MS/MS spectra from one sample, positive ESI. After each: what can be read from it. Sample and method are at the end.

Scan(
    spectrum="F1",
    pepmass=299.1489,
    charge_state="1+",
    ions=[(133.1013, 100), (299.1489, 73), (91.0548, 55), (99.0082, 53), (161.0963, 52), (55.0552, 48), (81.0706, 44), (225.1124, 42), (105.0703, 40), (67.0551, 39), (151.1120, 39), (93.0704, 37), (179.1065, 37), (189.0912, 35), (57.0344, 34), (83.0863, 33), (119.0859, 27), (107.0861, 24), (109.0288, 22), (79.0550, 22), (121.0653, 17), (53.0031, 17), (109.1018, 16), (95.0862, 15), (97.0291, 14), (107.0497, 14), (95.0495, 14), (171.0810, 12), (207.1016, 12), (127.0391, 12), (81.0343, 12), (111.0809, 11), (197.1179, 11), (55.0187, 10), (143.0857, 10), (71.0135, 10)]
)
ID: Main product ions: 133.1013 C10H13+, 99.0082 C4H3O3+, 91.0548 C7H7+. Likely formula C15H22O6 ([M+H]+, ion C15H23O6+). Estimated probability 0.80. Energy setting: 27.5.

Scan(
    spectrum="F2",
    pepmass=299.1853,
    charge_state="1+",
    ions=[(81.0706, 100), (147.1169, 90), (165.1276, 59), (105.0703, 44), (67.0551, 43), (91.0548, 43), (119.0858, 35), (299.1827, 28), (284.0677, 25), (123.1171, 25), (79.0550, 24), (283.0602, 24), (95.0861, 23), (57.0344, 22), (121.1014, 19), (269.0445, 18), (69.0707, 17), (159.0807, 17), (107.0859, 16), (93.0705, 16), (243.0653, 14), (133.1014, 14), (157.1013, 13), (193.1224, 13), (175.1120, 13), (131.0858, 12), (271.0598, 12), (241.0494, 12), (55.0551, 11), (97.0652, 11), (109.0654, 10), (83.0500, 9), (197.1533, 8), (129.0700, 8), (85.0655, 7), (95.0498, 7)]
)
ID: Fragments: 165.1276 C11H17O+, 147.1169 C11H15+, 105.0703 C8H9+, 91.0548 C7H7+, 81.0706 C6H9+, 67.0551 C5H7+. Composition C16H27O5+; not identified further. Estimated probability 0.98. Energy setting: 27.5.

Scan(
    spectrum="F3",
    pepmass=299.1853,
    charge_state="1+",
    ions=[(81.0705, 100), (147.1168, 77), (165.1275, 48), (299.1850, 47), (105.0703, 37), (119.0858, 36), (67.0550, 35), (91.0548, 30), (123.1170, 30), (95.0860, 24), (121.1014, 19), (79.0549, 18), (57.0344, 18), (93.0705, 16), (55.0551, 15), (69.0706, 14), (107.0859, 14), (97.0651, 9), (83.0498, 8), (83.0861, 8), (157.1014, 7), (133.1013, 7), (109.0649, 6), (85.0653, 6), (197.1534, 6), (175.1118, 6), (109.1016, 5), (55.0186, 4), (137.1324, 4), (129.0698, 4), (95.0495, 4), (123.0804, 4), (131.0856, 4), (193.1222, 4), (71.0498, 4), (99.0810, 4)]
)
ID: Composition C16H27O5+; not identified further. Estimated probability 0.98. Energy setting: 27.5.

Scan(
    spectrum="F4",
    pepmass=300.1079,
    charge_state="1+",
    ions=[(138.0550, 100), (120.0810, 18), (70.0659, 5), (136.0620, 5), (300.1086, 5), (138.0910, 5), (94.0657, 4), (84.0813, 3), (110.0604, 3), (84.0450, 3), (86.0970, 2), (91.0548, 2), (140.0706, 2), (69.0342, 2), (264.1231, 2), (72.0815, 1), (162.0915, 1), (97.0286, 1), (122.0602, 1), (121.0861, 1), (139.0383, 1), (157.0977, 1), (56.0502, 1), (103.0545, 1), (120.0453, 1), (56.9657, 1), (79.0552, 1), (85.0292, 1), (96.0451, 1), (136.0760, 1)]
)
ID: Main product ions: 138.0550 C7H8NO2+, 120.0810 C8H10N+. Composition C13H18NO7+; not identified further. Estimated probability 1.00. Energy setting: 27.5.

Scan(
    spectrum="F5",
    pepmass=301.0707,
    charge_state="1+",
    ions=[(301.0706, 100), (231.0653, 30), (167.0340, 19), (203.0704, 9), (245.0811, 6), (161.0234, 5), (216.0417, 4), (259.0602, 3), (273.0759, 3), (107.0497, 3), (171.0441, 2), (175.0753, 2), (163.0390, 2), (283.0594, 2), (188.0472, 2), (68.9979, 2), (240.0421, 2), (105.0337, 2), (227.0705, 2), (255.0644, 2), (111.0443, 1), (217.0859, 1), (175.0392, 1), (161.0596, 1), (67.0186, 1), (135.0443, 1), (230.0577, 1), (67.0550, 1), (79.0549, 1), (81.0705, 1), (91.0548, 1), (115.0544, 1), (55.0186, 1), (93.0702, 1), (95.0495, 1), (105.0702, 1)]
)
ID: Fragment formulas: 231.0653 C13H11O4+, 167.0340 C8H7O4+. Composition C16H13O6+; not identified further. Estimated probability 1.00. Energy setting: 27.5.

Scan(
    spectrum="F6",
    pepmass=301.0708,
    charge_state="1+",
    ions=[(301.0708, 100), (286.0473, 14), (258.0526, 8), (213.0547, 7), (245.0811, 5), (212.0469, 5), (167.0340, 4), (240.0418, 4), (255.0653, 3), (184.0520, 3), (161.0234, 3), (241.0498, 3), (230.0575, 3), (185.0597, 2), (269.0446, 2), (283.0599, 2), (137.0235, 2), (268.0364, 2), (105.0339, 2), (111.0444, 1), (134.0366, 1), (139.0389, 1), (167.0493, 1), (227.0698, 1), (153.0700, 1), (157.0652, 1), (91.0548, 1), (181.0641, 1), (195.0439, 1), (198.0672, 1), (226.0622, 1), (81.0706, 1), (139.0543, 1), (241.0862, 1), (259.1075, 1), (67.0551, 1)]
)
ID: Peaks explained: 255.0653 C15H11O4+, 245.0811 C14H13O4+, 241.0498 C14H9O4+, 213.0547 C13H9O3+, 167.0340 C8H7O4+, 161.0234 C9H5O3+. Composition C16H13O6+; not identified further. Estimated probability 1.00. Energy setting: 27.5.

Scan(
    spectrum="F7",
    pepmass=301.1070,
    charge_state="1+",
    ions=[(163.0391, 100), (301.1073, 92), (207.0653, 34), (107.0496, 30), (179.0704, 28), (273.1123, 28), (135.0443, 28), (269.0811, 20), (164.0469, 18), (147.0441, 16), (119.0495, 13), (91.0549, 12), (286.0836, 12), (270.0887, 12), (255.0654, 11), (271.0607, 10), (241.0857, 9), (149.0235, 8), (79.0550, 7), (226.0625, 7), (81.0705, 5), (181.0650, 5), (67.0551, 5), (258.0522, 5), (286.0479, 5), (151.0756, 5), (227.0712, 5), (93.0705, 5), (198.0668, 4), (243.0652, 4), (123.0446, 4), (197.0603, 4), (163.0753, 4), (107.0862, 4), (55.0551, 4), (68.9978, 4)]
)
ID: Main product ions: 207.0653 C11H11O4+, 163.0391 C9H7O3+, 107.0496 C7H7O+. Composition C17H17O5+; not identified further. Estimated probability 1.00. Energy setting: 27.5.

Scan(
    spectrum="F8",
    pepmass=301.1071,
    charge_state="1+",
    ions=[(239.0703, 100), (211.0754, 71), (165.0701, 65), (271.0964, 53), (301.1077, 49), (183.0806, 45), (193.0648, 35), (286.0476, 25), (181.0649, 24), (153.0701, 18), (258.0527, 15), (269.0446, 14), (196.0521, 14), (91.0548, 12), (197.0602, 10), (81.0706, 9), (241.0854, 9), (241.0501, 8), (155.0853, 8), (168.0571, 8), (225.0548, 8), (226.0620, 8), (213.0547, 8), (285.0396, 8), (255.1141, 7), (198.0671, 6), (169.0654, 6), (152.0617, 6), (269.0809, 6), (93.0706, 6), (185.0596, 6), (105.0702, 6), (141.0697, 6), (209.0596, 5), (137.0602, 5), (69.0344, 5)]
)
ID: Peaks explained: 239.0703 C15H11O3+, 211.0754 C14H11O2+, 165.0701 C13H9+. Composition C17H17O5+; not identified further. Estimated probability 0.99. Energy setting: 27.5.
Candidates for C17H16O5 [M+H]+, with the chance of each: COc1ccc(C=Cc2cc(OC)c3c(c2)OCO3)cc1O (21%); COc1cc(C=Cc2cc(OC)c3c(c2)OCO3)ccc1O (12%); not listed (67%)

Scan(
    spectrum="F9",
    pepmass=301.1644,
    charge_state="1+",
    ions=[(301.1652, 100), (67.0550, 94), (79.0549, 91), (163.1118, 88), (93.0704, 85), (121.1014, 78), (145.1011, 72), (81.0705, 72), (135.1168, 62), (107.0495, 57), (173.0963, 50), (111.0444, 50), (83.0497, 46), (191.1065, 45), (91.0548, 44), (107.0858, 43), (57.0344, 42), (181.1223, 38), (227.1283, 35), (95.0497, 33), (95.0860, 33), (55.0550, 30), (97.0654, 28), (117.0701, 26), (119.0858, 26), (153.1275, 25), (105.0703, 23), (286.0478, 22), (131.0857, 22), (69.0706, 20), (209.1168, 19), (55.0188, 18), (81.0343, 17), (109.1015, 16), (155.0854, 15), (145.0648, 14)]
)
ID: Fragment formulas: 79.0549 C6H7+, 67.0550 C5H7+. Composition C15H25O6+; not identified further. Estimated probability 0.96. Energy setting: 27.5.

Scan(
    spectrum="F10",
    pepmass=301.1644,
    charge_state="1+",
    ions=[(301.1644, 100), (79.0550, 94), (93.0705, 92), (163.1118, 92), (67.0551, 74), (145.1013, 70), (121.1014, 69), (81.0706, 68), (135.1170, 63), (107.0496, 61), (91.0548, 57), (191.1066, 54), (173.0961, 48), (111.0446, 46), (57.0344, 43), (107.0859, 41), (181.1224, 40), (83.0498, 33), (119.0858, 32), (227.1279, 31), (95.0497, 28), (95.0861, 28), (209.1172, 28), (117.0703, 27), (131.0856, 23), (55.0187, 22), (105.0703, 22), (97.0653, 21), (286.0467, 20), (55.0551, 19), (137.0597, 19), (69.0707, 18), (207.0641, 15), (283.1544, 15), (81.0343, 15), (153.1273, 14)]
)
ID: Fragments: 163.1118 C11H15O+, 93.0705 C7H9+, 79.0550 C6H7+, 67.0551 C5H7+. Composition C15H25O6+; not identified further. Estimated probability 0.96. Energy setting: 27.5.

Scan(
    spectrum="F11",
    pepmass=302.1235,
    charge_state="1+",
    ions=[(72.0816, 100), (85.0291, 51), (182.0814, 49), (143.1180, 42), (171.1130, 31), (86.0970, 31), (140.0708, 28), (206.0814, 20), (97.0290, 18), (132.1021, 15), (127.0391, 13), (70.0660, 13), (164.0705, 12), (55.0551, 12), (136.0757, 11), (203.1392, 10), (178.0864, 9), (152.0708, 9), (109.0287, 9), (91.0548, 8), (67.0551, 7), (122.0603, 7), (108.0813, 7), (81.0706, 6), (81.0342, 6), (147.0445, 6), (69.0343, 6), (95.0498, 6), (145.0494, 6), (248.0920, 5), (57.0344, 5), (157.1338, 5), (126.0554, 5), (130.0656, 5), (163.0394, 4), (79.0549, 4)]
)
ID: Likely formula C13H19NO7 ([M+H]+, ion C13H20NO7+). Estimated probability 0.91. Energy setting: 27.5.
Candidates for C13H19NO7 [M+H]+, with the chance of each: CCC1=C(C)C(=O)N(C2OC(CO)C(O)C(O)C2O)C1=O (26%); not listed (74%)

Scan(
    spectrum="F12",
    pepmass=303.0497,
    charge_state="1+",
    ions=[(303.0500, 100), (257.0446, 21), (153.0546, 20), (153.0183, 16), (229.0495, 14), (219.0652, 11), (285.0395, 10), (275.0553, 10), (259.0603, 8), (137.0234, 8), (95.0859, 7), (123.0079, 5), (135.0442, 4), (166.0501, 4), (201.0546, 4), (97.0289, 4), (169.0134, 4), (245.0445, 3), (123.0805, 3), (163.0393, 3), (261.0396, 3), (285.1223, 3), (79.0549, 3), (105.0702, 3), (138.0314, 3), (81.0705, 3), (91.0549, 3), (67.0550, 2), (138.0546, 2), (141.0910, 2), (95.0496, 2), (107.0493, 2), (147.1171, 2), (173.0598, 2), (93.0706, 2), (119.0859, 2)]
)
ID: Assigned ions: 257.0446 C14H9O5+, 229.0495 C13H9O4+, 219.0652 C12H11O4+, 153.0183 C7H5O4+. Composition C15H11O7+; not identified further. Estimated probability 0.99. Energy setting: 27.5.

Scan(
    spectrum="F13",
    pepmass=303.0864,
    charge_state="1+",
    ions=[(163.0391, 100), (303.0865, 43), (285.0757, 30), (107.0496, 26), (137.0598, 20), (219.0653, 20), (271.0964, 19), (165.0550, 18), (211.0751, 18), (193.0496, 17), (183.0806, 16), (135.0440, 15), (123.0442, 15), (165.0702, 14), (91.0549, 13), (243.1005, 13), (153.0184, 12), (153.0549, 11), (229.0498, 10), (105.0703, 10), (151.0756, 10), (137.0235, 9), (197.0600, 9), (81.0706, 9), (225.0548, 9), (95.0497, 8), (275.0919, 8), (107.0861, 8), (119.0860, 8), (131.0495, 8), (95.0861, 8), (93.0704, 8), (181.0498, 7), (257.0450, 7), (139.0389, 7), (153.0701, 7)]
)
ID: Assigned ions: 285.0757 C16H13O5+, 219.0653 C12H11O4+, 165.0550 C9H9O3+, 163.0391 C9H7O3+, 137.0598 C8H9O2+, 107.0496 C7H7O+. Composition C16H15O6+; not identified further. Estimated probability 1.00. Energy setting: 27.5.

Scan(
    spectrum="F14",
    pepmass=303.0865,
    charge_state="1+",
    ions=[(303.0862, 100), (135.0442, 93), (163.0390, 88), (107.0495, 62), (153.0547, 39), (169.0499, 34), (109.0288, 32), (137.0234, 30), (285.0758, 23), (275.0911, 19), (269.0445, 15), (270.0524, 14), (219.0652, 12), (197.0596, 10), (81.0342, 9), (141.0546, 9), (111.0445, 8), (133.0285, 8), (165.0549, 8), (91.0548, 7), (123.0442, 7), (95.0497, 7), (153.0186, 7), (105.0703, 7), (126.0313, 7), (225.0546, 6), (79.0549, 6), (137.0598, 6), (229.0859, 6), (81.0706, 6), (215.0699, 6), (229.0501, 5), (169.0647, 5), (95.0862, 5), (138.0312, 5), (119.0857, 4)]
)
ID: Assigned ions: 163.0390 C9H7O3+, 135.0442 C8H7O2+, 107.0495 C7H7O+. Composition C16H15O6+; not identified further. Estimated probability 1.00. Energy setting: 27.5.

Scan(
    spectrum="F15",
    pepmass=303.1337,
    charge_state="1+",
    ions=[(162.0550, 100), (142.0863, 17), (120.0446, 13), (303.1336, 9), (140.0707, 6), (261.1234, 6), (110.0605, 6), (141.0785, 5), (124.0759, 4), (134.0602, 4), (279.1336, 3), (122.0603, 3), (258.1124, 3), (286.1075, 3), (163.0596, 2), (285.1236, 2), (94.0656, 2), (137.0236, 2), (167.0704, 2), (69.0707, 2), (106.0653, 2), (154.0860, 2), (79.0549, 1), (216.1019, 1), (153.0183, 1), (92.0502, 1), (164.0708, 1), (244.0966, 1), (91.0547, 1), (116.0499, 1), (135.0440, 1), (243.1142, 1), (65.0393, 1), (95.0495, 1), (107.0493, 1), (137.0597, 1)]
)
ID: Fragments: 261.1234 C14H17N2O3+, 162.0550 C9H8NO2+, 142.0863 C7H12NO2+, 140.0707 C7H10NO2+, 120.0446 C7H6NO+, 110.0605 C6H8NO+. Ion C16H19N2O4+; neutral C16H18N2O4, RDBE 9; structure open. Energy setting: 27.5.

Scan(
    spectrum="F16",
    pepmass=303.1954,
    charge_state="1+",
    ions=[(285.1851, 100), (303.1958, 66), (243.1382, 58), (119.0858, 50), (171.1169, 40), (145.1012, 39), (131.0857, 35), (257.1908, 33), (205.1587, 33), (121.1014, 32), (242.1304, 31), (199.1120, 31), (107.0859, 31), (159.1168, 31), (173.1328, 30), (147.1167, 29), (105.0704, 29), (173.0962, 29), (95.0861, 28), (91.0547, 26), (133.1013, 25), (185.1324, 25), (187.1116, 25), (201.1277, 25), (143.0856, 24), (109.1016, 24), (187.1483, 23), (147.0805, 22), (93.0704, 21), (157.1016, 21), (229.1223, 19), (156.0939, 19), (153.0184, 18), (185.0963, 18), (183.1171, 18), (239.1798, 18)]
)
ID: Assigned ions: 285.1851 C19H25O2+, 243.1382 C16H19O2+. Composition C19H27O3+; not identified further. Estimated probability 1.00. Energy setting: 27.5.

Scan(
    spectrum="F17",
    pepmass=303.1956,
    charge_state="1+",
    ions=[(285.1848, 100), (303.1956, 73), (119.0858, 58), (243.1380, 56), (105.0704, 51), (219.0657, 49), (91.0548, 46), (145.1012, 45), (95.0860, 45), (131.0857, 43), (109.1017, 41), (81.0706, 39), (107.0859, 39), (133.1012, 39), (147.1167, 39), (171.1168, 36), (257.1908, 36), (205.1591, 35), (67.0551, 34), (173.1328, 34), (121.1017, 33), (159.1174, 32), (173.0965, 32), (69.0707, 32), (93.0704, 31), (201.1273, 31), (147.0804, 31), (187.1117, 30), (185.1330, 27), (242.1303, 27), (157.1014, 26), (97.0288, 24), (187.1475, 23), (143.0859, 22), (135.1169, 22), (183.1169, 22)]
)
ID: Level 3: related to the [M+H-H2O]+ ion of 7-hydroxy-10-(hydroxymethyl)-4,8,11,15-tetramethylbicyclo[11.2.0]pentadeca-4,8,14-trien-6-one, CC1=CC(=O)C(O)C(C)=CC(CO)C(C)CC2C=C(C)C2CC1, with +O -CH2 (+1.9793 Da). Ion formula C19H27O3+. The formula is firmer than the structure. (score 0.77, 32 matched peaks). Energy setting: 27.5.

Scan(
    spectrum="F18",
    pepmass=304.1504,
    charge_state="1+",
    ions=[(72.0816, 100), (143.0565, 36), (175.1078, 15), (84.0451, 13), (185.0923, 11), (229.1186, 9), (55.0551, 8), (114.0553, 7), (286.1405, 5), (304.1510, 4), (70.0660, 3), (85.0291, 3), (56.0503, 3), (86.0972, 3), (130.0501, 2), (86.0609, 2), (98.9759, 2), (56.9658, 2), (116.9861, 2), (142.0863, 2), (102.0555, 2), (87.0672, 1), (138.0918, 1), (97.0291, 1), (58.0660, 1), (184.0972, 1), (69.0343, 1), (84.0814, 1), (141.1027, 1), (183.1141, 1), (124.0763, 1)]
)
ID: Peaks explained: 229.1186 C10H17N2O4+, 185.0923 C8H13N2O3+, 175.1078 C7H15N2O3+, 84.0451 C4H6NO+, 72.0816 C4H10N+, 55.0551 C4H7+. Likely formula C12H21N3O6 ([M+H]+, ion C12H22N3O6+). Class: Carboxylic acids and derivatives. Estimated probability 0.95. Energy setting: 27.5.
Candidates for C12H21N3O6 [M+H]+, with the chance of each: gamma-Glu-Val-Gly, CC(C)C(NC(=O)CCC(N)C(=O)O)C(=O)NCC(=O)O (19%); not listed (81%)

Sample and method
Organism listed for the study: Wisteria sinensis
Mass spectrometer: Q Exactive
Project: Reference metabolome of Wisteria sinensis, several tissues, redundant spectra removed
